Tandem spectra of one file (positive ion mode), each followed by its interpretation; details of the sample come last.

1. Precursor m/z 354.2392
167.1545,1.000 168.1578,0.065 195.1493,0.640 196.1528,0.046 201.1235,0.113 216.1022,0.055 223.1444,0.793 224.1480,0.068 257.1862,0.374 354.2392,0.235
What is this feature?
Ion C18H32N3O4+, likely [M+H]+ of C18H31N3O4; structure open. Class: Carboxylic acids and derivatives. Confidence 0.92. RT 182 s.
Peaks: 167.1545 = C10H19N2+; 195.1493 = C11H19N2O+; 201.1235 = C9H17N2O3+; 223.1444 = C12H19N2O2+; 257.1862 = C13H25N2O3+ (C5H7NO lost); 354.2392 = C18H32N3O4+ precursor

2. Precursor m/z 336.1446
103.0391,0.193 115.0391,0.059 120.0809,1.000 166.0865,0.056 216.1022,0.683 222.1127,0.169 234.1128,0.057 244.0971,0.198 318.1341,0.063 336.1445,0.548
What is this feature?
Ion formula C17H22NO6+; adduct and structure open. Confidence 0.97. RT 186 s.
Peaks: 103.0391 = C4H7O3+; 115.0391 = C5H7O3+; 120.0809 = C8H10N+; 166.0865 = C9H12NO2+; 216.1022 = C13H14NO2+; 222.1127 = C12H16NO3+; 234.1128 = C13H16NO3+; 244.0971 = C14H14NO3+ (C3H8O3 lost); 318.1341 = C17H20NO5+ (H2O lost); 336.1445 = C17H22NO6+ precursor

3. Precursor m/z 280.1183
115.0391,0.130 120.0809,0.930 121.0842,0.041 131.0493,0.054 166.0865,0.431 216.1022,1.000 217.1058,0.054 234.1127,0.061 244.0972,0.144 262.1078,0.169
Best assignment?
Ion formula C14H18NO5+; adduct and structure open. Class: Carboxylic acids and derivatives. Confidence 1.00. RT 186 s.
Peaks: 115.0391 = C5H7O3+; 120.0809 = C8H10N+; 131.0493 = C9H7O+; 166.0865 = C9H12NO2+; 216.1022 = C13H14NO2+ (CH2O2 + H2O lost); 234.1127 = C13H16NO3+ (CH2O2 lost); 244.0972 = C14H14NO3+ (2 H2O lost); 262.1078 = C14H16NO4+ (H2O lost)

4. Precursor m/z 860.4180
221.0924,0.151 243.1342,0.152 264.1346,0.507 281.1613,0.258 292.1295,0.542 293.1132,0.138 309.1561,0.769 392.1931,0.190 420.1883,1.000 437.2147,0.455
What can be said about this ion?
Unassigned. RT 191 s.

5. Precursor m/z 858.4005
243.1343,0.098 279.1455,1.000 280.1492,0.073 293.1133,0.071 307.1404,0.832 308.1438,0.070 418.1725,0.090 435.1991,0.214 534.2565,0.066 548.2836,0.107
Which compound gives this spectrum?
No confident match or formula. RT 194 s.

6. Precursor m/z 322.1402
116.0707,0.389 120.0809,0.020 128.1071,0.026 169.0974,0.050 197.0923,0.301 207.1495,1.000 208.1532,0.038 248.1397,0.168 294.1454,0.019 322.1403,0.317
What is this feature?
Ion C15H20N3O5+, likely [M+H]+ of C15H19N3O5; structure open. Confidence 0.72. RT 196 s.
Peaks: 116.0707 = C5H10NO2+; 169.0974 = C8H13N2O2+; 197.0923 = C9H13N2O3+; 207.1495 = C12H19N2O+; 248.1397 = C13H18N3O2+ (C2H2O3 lost); 322.1403 = C15H20N3O5+ precursor

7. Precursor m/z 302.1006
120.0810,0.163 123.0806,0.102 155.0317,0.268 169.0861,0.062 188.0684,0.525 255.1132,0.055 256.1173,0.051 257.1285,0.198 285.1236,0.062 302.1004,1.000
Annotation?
Ion C14H17NNaO5+, likely [M+Na]+ of C14H17NO5; structure open. Class: Carboxylic acids and derivatives. Confidence 0.96. RT 198 s.
Peaks: 120.0810 = C8H10N+; 123.0806 = C8H11O+; 155.0317 = C5H8NaO4+; 169.0861 = C9H13O3+; 188.0684 = C9H11NNaO2+; 302.1004 = C14H17NNaO5+ precursor

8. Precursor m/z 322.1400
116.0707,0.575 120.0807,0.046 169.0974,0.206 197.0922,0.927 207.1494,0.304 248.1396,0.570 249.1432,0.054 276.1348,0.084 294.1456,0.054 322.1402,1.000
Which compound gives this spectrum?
Ion C15H20N3O5+, likely [M+H]+ of C15H19N3O5; structure open. Confidence 0.75. RT 201 s.
Peaks: 116.0707 = C5H10NO2+; 120.0807 = C8H10N+; 169.0974 = C8H13N2O2+; 197.0922 = C9H13N2O3+; 207.1494 = C12H19N2O+; 248.1396 = C13H18N3O2+ (C2H2O3 lost); 276.1348 = C14H18N3O3+ (CH2O2 lost); 294.1456 = C14H20N3O4+ (CO lost); 322.1402 = C15H20N3O5+ precursor

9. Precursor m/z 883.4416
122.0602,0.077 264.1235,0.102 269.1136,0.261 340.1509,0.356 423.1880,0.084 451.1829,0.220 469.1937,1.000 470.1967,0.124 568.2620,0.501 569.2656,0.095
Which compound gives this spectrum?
Unassigned. RT 211 s.

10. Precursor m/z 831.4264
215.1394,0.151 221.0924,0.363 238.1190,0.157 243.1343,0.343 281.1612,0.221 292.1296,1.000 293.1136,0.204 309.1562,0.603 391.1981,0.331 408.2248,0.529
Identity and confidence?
No annotation. RT 217 s.

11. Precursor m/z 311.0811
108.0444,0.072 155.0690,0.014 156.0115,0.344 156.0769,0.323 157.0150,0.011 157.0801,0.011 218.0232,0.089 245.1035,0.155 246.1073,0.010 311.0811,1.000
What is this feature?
Level 2: Sulfadimethoxine | C12H14N4O4S | [M+H]+ | COc1cc(NS(=O)(=O)c2ccc(N)cc2)nc(OC)n1. (Benzene and substituted derivatives). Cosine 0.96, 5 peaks. RT 228 s.
Peaks: 108.0444 = C6H6NO+; 156.0115 = C6H6NO2S+ from *S(=O)(=O)c1ccc(N)cc1; 156.0769 = C6H10N3O2+ from *Nc1cc(OC)nc(OC)n1; 218.0232 = C6H8N3O4S+ from *S(=O)(=O)Nc1cc(OC)nc(OC)n1; 245.1035 = C12H13N4O2+ (H2O2S lost); 311.0811 = C12H15N4O4S+ precursor

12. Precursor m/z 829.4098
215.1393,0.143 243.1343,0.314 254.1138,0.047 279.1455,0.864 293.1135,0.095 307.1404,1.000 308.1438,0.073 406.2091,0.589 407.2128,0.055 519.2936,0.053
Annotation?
Unassigned. RT 235 s.

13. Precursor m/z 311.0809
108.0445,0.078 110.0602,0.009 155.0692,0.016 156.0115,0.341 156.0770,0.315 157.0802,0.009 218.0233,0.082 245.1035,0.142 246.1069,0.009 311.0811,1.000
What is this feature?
Sulfadimethoxine, C12H14N4O4S, [M+H]+, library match (level 2). SMILES O(C)c1cc(NS(=O)(=O)c2ccc(N)cc2)nc(OC)n1. Belongs to Benzene and substituted derivatives. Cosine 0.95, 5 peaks. RT 239 s.
Peaks: 108.0445 = C6H6NO+; 156.0115 = C6H6NO2S+ from *S(=O)(=O)c1ccc(N)cc1; 156.0770 = C6H10N3O2+ from *Nc1cc(OC)nc(OC)n1; 218.0233 = C6H8N3O4S+ from *S(=O)(=O)Nc1cc(OC)nc(OC)n1; 245.1035 = C12H13N4O2+ (H2O2S lost); 311.0811 = C12H15N4O4S+ precursor

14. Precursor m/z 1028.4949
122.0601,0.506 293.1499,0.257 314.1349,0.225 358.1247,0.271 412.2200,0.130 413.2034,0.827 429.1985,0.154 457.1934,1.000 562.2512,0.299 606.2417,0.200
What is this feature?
Unknown. RT 243 s.

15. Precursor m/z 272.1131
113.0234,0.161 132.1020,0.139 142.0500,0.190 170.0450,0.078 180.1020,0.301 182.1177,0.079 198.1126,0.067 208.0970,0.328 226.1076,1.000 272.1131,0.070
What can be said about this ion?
Ion C12H18NO6+, likely [M+H]+ of C12H17NO6; structure open. Class: Carboxylic acids and derivatives. Confidence 0.96. RT 252 s.
Peaks: 113.0234 = C5H5O3+; 132.1020 = C6H14NO2+; 142.0500 = C6H8NO3+; 170.0450 = C7H8NO4+; 180.1020 = C10H14NO2+ (C2H4O4 lost); 182.1177 = C10H16NO2+ (C2H2O4 lost); 198.1126 = C10H16NO3+ (C2H2O3 lost); 208.0970 = C11H14NO3+ (CH2O2 + H2O lost); 226.1076 = C11H16NO4+ (CH2O2 lost); 272.1131 = C12H18NO6+ precursor

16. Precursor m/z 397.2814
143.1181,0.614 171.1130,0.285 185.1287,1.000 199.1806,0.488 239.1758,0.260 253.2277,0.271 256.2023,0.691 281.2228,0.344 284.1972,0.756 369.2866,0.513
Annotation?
Ion C20H37N4O4+, likely [M+H]+ of C20H36N4O4; structure open. Confidence 1.00. RT 271 s.
Peaks: 143.1181 = C7H15N2O+; 171.1130 = C8H15N2O2+; 185.1287 = C9H17N2O2+; 199.1806 = C11H23N2O+; 239.1758 = C13H23N2O2+; 253.2277 = C15H29N2O+; 256.2023 = C13H26N3O2+; 281.2228 = C16H29N2O2+; 284.1972 = C14H26N3O3+; 369.2866 = C19H37N4O3+ (CO lost)

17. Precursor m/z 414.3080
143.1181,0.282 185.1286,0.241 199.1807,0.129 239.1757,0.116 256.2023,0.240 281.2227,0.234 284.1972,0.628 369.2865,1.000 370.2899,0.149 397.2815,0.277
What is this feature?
Ion C20H40N5O4+, likely [M+NH4]+ of C20H36N4O4; structure open. Class: Carboxylic acids and derivatives. Confidence 0.92. RT 272 s.
Peaks: 143.1181 = C7H15N2O+; 185.1286 = C9H17N2O2+; 199.1807 = C11H23N2O+; 239.1757 = C13H23N2O2+; 256.2023 = C13H26N3O2+; 281.2227 = C16H29N2O2+; 284.1972 = C14H26N3O3+; 369.2865 = C19H37N4O3+ (CH3NO lost); 397.2815 = C20H37N4O4+ (NH3 lost)

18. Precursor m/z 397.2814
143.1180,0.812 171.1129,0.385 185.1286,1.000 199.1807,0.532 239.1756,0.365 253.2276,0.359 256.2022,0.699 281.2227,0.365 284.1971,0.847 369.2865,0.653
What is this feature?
Ion C20H37N4O4+, likely [M+H]+ of C20H36N4O4; structure open. Class: Carboxylic acids and derivatives. Confidence 1.00. RT 277 s.
Peaks: 143.1180 = C7H15N2O+; 171.1129 = C8H15N2O2+; 185.1286 = C9H17N2O2+; 199.1807 = C11H23N2O+; 239.1756 = C13H23N2O2+; 253.2276 = C15H29N2O+; 256.2022 = C13H26N3O2+; 281.2227 = C16H29N2O2+; 284.1971 = C14H26N3O3+; 369.2865 = C19H37N4O3+ (CO lost)

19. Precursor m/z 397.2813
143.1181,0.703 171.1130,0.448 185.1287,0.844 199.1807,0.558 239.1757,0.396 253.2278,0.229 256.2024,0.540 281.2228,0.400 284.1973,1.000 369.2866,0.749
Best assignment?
Ion C20H37N4O4+, likely [M+H]+ of C20H36N4O4; structure open. Confidence 1.00. RT 287 s.
Peaks: 143.1181 = C7H15N2O+; 171.1130 = C8H15N2O2+; 185.1287 = C9H17N2O2+; 199.1807 = C11H23N2O+; 239.1757 = C13H23N2O2+; 253.2278 = C15H29N2O+; 256.2024 = C13H26N3O2+; 281.2228 = C16H29N2O2+; 284.1973 = C14H26N3O3+; 369.2866 = C19H37N4O3+ (CO lost)

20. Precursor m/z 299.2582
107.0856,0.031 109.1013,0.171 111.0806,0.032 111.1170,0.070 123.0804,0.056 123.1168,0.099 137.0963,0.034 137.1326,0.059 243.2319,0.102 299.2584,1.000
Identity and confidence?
Ion formula C18H35O3+; adduct and structure open. Confidence 0.98. RT 428 s.
Peaks: 107.0856 = C8H11+; 109.1013 = C8H13+; 111.0806 = C7H11O+; 111.1170 = C8H15+; 123.0804 = C8H11O+; 123.1168 = C9H15+; 137.0963 = C9H13O+; 137.1326 = C10H17+; 243.2319 = C15H31O2+ (C3H4O lost); 299.2584 = C18H35O3+ precursor

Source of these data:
Organism or sample type: Tumebacillus sp. BK434
Acquired on: Q Exactive
This injection: method: C18 reverse phase, positive mode, Q Exactive; strain: Tumebacillus sp. BK434; medium: R2A; extract: methanol-water (1:1); material: culture supernatant
Title: Populus trees 153 microbial isolates
